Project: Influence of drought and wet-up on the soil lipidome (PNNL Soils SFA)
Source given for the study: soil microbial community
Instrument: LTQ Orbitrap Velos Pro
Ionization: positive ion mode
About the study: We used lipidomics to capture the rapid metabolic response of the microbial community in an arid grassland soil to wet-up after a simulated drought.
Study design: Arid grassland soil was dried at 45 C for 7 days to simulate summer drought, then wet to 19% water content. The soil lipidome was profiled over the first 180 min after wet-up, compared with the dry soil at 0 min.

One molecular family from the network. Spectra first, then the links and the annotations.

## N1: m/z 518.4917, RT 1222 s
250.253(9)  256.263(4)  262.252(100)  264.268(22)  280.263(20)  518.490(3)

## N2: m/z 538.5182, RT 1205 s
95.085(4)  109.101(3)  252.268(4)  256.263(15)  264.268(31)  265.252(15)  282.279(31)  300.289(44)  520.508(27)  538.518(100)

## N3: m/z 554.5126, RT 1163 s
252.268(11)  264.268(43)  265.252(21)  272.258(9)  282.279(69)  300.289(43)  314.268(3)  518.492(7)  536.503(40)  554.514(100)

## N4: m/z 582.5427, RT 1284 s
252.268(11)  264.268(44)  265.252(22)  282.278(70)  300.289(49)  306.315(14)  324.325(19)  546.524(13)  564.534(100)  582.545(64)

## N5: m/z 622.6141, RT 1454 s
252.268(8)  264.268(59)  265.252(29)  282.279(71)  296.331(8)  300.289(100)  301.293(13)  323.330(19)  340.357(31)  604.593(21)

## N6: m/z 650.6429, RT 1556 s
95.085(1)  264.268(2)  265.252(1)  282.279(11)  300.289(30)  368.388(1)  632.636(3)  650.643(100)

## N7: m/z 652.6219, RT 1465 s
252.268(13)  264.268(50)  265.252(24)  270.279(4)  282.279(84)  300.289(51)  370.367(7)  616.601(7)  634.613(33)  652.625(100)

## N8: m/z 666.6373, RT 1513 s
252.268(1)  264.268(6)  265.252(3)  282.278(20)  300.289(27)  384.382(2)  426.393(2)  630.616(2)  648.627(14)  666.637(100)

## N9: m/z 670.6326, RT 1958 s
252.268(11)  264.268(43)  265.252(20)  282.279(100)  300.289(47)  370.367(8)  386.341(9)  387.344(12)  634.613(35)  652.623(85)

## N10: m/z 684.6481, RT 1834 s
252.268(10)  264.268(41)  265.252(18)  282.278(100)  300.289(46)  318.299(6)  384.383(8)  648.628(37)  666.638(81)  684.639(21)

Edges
N10 - N9: 14.016 (+CH2)
N10 - N8: 18.011 (+H2O)
N9 - N7: 18.011 (+H2O)
N8 - N6: 15.994 (+O)
N8 - N2: 128.119 (+C8H16O)
N7 - N3: 98.109 (+C7H14)
N6 - N5: 28.029 (+C2H4)
N4 - N2: 44.024 (+C2H4O)
N2 - N1: 20.027 (+H4O)

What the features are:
N10: C42H86NO5+; most likely C42H85NO5 as [M+H]+. No structure assigned.
N9: C41H84NO5+; most likely C41H83NO5 as [M+H]+. No structure assigned.
N8: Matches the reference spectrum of Cer 42:1;O3: C42H83NO4, ion [M+H]+.
N7: Composition C41H82NO4+; not identified further. Class: Sphingolipids.
N6: C42H84NO3+; most likely C42H83NO3 as [M+H]+. No structure assigned.
N2: [M+H]+ of Cer 18:1;O2/16:0, C34H67NO3 (rule-based lipid annotation).
N3: Composition C34H68NO4+; not identified further.
N5: Lipid: Cer 18:1;O2/22:0 (C40H79NO3, [M+H]+). Double-bond positions are not determined.
N4: Composition C36H72NO4+; not identified further.
N1: Peaks explained: 280.263 C18H34NO+, 264.268 C18H34N+, 262.252 C18H32N+, 250.253 C17H32N+. C34H64NO2+; most likely C34H65NO3 as [M+H-H2O]+. No structure assigned.
